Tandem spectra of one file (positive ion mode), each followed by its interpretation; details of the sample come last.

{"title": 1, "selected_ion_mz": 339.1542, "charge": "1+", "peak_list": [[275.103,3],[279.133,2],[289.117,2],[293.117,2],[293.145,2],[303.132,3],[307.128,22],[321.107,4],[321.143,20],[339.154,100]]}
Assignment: The ion is C16H23N2O6+. Another ion of the same compound would help confirm this. (p = 0.98). Observed at 2.7 min.
Peak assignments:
- m/z 339.154 C16H23N2O6+ (precursor)
- m/z 321.143 C16H21N2O5+ (loss of H2O)
- m/z 307.128 C15H19N2O5+ (loss of CH4O)
- m/z 303.132 C16H19N2O4+ (loss of 2 H2O)
- m/z 289.117 C15H17N2O4+ (loss of CH6O2)
- m/z 279.133 C14H19N2O4+ (loss of C2H4O2)

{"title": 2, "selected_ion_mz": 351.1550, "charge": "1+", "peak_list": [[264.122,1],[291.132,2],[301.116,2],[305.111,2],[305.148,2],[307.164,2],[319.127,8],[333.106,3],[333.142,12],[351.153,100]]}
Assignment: Tentative composition C17H23N2O6+. (p = 0.75). Observed at 2.8 min.
Peak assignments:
- m/z 351.153 C17H23N2O6+ (precursor)
- m/z 333.142 C17H21N2O5+ (loss of H2O)
- m/z 319.127 C16H19N2O5+ (loss of CH4O)
- m/z 307.164 C16H23N2O4+ (loss of CO2)
- m/z 305.148 C16H21N2O4+ (loss of CH2O2)
- m/z 305.111 C15H17N2O5+ (loss of C2H6O)
- m/z 301.116 C16H17N2O4+ (loss of CH6O2)
- m/z 291.132 C15H19N2O4+ (loss of C2H4O2)
- m/z 264.122 C14H18NO4+ (loss of C3H5NO2)

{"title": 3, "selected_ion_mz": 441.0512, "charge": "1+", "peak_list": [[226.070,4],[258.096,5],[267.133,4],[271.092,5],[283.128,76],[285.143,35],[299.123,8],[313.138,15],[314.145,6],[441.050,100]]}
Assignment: No annotation. Observed at 2.9 min.

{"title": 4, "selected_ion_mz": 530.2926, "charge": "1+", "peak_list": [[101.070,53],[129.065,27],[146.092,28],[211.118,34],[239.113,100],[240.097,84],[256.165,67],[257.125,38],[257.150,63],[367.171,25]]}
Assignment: C22H40N7O8+; most likely C22H39N7O8 as [M+H]+. No structure assigned. Class: Polypeptides. (p = 0.98). Observed at 3.0 min.
Peak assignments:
- m/z 367.171 C15H23N6O5+ (loss of C7H17NO3)
- m/z 257.150 C13H17N6+
- m/z 257.125 C12H19NO5+•
- m/z 256.165 C12H22N3O3+
- m/z 239.113 C10H15N4O3+
- m/z 211.118 C9H15N4O2+
- m/z 146.092 C5H12N3O2+
- m/z 129.065 C5H9N2O2+
- m/z 101.070 C4H9N2O+

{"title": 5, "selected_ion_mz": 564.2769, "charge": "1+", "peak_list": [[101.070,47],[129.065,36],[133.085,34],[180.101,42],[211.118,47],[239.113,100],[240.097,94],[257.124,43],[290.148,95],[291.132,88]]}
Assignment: C25H38N7O8+; most likely C25H37N7O8 as [M+H]+. No structure assigned. Class: Polypeptides. (p = 0.97). Observed at 3.3 min.
Candidates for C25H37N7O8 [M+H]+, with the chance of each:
- COC(=O)C(Cc1ccccc1)NC(=O)C(CCC(N)=O)NC(=O)C(CCC(N)=O)NC(=O)C(N)CCC(N)=O (in silico) 0.21
- other 0.79
Peak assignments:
- m/z 291.132 C15H19N2O4+
- m/z 290.148 C15H20N3O3+
- m/z 257.124 C10H17N4O4+
- m/z 240.097 C10H14N3O4+
- m/z 239.113 C10H15N4O3+
- m/z 211.118 C9H15N4O2+
- m/z 180.101 C10H14NO2+
- m/z 133.085 C6H13O3+
- m/z 129.065 C5H9N2O2+
- m/z 101.070 C4H9N2O+

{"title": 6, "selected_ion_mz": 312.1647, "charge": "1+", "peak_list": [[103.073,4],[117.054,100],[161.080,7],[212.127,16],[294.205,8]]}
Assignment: C12H26NO8+; most likely C12H22O8 as [M+NH4]+. No structure assigned. Class: Carboxylic acids and derivatives. (p = 0.99). Observed at 4.0 min.
Candidates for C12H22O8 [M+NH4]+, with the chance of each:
- COC(=O)COCCOCCOCCOCC(=O)OC 0.23
- CC(O)C(=O)OCCOCCOCCOC(=O)C(C)O 0.09
- O=C(O)CCOCCOCCOCCOCCC(=O)O 0.09
- COCC(=O)OCCOCCOCCOC(=O)COC 0.09
- other 0.50
Peak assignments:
- m/z 212.127 C11H18NO3+ (loss of CH8O5)
- m/z 161.080 C7H13O4+ (loss of C5H13NO4)
- m/z 117.054 C5H9O3+ (loss of C7H17NO5)

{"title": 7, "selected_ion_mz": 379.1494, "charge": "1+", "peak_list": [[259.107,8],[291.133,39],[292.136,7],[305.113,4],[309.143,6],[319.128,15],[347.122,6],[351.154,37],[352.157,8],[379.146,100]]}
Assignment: Tentative composition C18H23N2O7+. (p = 0.82). Observed at 5.2 min.
Peak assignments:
- m/z 379.146 C18H23N2O7+ (precursor)
- m/z 351.154 C17H23N2O6+ (loss of CO)
- m/z 347.122 C17H19N2O6+ (loss of CH4O)
- m/z 319.128 C16H19N2O5+ (loss of C2H4O2)
- m/z 309.143 C15H21N2O5+ (loss of C3H2O2)
- m/z 305.113 C15H17N2O5+ (loss of C3H6O2)
- m/z 291.133 C15H19N2O4+ (loss of C3H4O3)
- m/z 259.107 C14H15N2O3+ (loss of C4H8O4)

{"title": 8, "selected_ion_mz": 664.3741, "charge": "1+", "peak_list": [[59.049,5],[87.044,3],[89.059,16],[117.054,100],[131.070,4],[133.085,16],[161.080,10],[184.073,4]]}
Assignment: C28H58NO16+; most likely C28H54O16 as [M+NH4]+. No structure assigned. Class: Carboxylic acids and derivatives. (p = 0.99). Observed at 5.5 min.
Candidates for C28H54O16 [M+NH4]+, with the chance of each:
- COC(=O)COCCOCCOCCOCCOCCOCCOCCOCCOCCOCCOCCOCC(=O)OC 0.46
- O=C(O)CCOCCOCCOCCOCCOCCOCCOCCOCCOCCOCCOCCOCCC(=O)O 0.20
- other 0.34
Peak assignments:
- m/z 161.080 C7H13O4+
- m/z 133.085 C6H13O3+
- m/z 117.054 C5H9O3+
- m/z 89.059 C4H9O2+
- m/z 59.049 C3H7O+

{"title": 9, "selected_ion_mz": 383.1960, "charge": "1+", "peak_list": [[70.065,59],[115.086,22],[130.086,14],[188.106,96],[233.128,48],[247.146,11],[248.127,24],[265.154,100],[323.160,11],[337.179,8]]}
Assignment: C22H27N2O4+; most likely C22H26N2O4 as [M+H]+. No structure assigned. (p = 0.96). Observed at 6.6 min.
Candidates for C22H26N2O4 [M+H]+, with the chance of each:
- COC(=O)C(CCCNC(=O)Cc1ccccc1)NC(=O)Cc1ccccc1 (in silico) 0.15
- other 0.85
Peak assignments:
- m/z 265.154 C14H21N2O3+ (loss of C8H6O)
- m/z 248.127 C14H18NO3+ (loss of C8H9NO)
- m/z 247.146 C19H19+ (loss of C3H8N2O4)
- m/z 233.128 C13H17N2O2+ (loss of C9H10O2)
- m/z 188.106 C12H14NO+ (loss of C10H13NO3)
- m/z 130.086 C6H12NO2+
- m/z 115.086 C5H11N2O+
- m/z 70.065 C4H8N+

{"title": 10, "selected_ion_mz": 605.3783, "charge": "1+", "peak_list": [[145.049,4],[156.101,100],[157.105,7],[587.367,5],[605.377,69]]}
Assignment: Tentative composition C33H53N2O8+. (p = 0.56). Observed at 6.7 min.
Peak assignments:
- m/z 605.377 C33H53N2O8+ (precursor)
- m/z 587.367 C33H51N2O7+ (loss of H2O)
- m/z 156.101 C8H14NO2+
- m/z 145.049 C6H9O4+

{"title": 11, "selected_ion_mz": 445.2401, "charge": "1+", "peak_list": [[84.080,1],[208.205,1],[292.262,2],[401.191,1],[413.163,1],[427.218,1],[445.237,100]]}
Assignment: Not annotated. Observed at 6.9 min.

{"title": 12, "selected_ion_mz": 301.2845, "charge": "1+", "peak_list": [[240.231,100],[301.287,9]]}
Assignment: C17H37N2O2+; most likely C17H36N2O2 as [M+H]+. No structure assigned. (p = 0.97). Observed at 7.5 min.
Candidates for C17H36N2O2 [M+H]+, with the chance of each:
- lauramidopropyl dimethylamine oxide, CCCCCCCCCCCC(=O)NCCC[N+](C)(C)[O-] 0.30
- N-[3-(2-hydroxyethylamino)propyl]dodecanamide, CCCCCCCCCCCC(=O)NCCCNCCO 0.04
- N-[2-(2-hydroxyethylamino)ethyl]tridecanamide, CCCCCCCCCCCCC(=O)NCCNCCO 0.04
- other 0.62
Peak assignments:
- m/z 301.287 C17H37N2O2+ (precursor)
- m/z 240.231 C15H30NO+ (loss of C2H7NO)

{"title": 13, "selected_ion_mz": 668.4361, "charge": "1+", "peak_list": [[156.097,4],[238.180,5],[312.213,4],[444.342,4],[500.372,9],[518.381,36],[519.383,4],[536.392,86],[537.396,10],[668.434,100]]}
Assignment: Unknown. Observed at 7.9 min.

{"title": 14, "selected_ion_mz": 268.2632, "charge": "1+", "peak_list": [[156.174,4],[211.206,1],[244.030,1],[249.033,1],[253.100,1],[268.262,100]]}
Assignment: The ion is C17H34NO+. (p = 0.99). Observed at 8.5 min.
Candidates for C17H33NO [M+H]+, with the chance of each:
- CCCCCCCCCCCCCC(=O)NC1CC1 (in silico) 0.10
- other 0.90
Peak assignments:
- m/z 268.262 C17H34NO+ (precursor)
- m/z 156.174 C10H22N+ (loss of C7H12O)

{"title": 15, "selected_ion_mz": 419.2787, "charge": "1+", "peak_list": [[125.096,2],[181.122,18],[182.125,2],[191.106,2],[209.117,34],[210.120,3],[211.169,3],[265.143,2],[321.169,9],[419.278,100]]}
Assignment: The ion is C25H39O5+. Class: Prenol lipids. (p = 1.00). Observed at 9.1 min.
Peak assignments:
- m/z 419.278 C25H39O5+ (precursor)
- m/z 321.169 C18H25O5+ (loss of C7H14)
- m/z 265.143 C15H21O4+ (loss of C10H18O)
- m/z 211.169 C13H23O2+
- m/z 209.117 C12H17O3+
- m/z 191.106 C12H15O2+
- m/z 181.122 C11H17O2+
- m/z 125.096 C8H13O+

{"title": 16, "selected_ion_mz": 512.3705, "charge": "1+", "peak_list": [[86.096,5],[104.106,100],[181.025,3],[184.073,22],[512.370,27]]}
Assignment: The ion is C25H55NO7P+. (p = 0.99). Observed at 9.3 min.
Peak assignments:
- m/z 512.370 C25H55NO7P+ (precursor)
- m/z 184.073 C5H15NO4P+
- m/z 104.106 C5H14NO+
- m/z 86.096 C5H12N+

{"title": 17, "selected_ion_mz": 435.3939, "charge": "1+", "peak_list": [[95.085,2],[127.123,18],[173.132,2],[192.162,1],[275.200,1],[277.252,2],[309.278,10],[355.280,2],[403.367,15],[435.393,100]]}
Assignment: Tentative composition C27H51N2O2+. (p = 0.84). Observed at 9.7 min.
Peak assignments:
- m/z 435.393 C27H51N2O2+ (precursor)
- m/z 403.367 C26H47N2O+ (loss of CH4O)
- m/z 309.278 C20H37O2+ (loss of C7H14N2)
- m/z 277.252 C19H33O+ (loss of C8H18N2O)
- m/z 173.132 C13H17+
- m/z 127.123 C7H15N2+
- m/z 95.085 C7H11+

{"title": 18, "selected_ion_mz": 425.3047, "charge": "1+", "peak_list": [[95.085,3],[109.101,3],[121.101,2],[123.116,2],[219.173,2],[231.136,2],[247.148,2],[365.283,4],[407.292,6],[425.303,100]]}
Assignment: Tentative composition C28H41O3+. (p = 0.88). Observed at 10.3 min.
Peak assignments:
- m/z 425.303 C28H41O3+ (precursor)
- m/z 407.292 C28H39O2+ (loss of H2O)
- m/z 365.283 C26H37O+ (loss of C2H4O2)
- m/z 231.136 C15H19O2+ (loss of C13H22O)
- m/z 219.173 C15H23O+
- m/z 123.116 C9H15+
- m/z 121.101 C9H13+
- m/z 109.101 C8H13+
- m/z 95.085 C7H11+

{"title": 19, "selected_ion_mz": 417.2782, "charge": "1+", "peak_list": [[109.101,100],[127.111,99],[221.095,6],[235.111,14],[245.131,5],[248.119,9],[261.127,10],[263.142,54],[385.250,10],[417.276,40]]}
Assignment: The ion is best explained as C29H37O2+. Observed at 11.0 min.
Peak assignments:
- m/z 417.276 C29H37O2+ (precursor)
- m/z 385.250 C28H33O+ (loss of CH4O)
- m/z 263.142 C19H19O+ (loss of C10H18O)
- m/z 261.127 C19H17O+ (loss of C10H20O)
- m/z 245.131 C19H17+ (loss of C10H20O2)
- m/z 235.111 C17H15O+ (loss of C12H22O)
- m/z 221.095 C16H13O+ (loss of C13H24O)
- m/z 127.111 C8H15O+
- m/z 109.101 C8H13+

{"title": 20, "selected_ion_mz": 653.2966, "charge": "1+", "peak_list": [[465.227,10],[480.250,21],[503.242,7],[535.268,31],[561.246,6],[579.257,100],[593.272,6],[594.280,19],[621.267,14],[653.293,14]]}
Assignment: C37H41N4O7+; most likely C37H40N4O7 as [M+H]+. No structure assigned. Class: Tetrapyrroles and derivatives. (p = 0.96). Observed at 11.2 min.
Candidates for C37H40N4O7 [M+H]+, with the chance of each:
- C=Cc1c(C)c2cc3nc(c4c5nc(cc6[nH]c(cc1[nH]2)c(C)c6CC)C(C)=C5C(=O)OC4(OC)C(=O)OC)C(CCC(=O)OC)C3C 0.30
- C=Cc1c2[nH]c(c1C)C=C1N=C(C(=C(O)C(=O)OC)C3=NC(=CC4=NC(=C2)C(C)=C4CC)C(C)=C3C(=O)OC)C(CCC(=O)OC)C1C 0.24
- CCC1=C(C=O)c2cc3[nH]c(cc4nc(c5c6[nH]c(cc1n2)c(C)c6C(=O)C5(OC)C(=O)OC)C(CCC(=O)OC)C4C)c(C)c3CC (in silico) 0.03
- other 0.43
Peak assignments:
- m/z 653.293 C37H41N4O7+ (precursor)
- m/z 621.267 C36H37N4O6+ (loss of CH4O)
- m/z 593.272 C35H37N4O5+ (loss of C2H4O2)
- m/z 579.257 C34H35N4O5+ (loss of C3H6O2)
- m/z 561.246 C34H33N4O4+ (loss of C3H8O3)
- m/z 465.227 C29H29N4O2+ (loss of C8H12O5)

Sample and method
Source given for the study: environmental samples
Acquired on: LTQ Orbitrap Elite
Sample: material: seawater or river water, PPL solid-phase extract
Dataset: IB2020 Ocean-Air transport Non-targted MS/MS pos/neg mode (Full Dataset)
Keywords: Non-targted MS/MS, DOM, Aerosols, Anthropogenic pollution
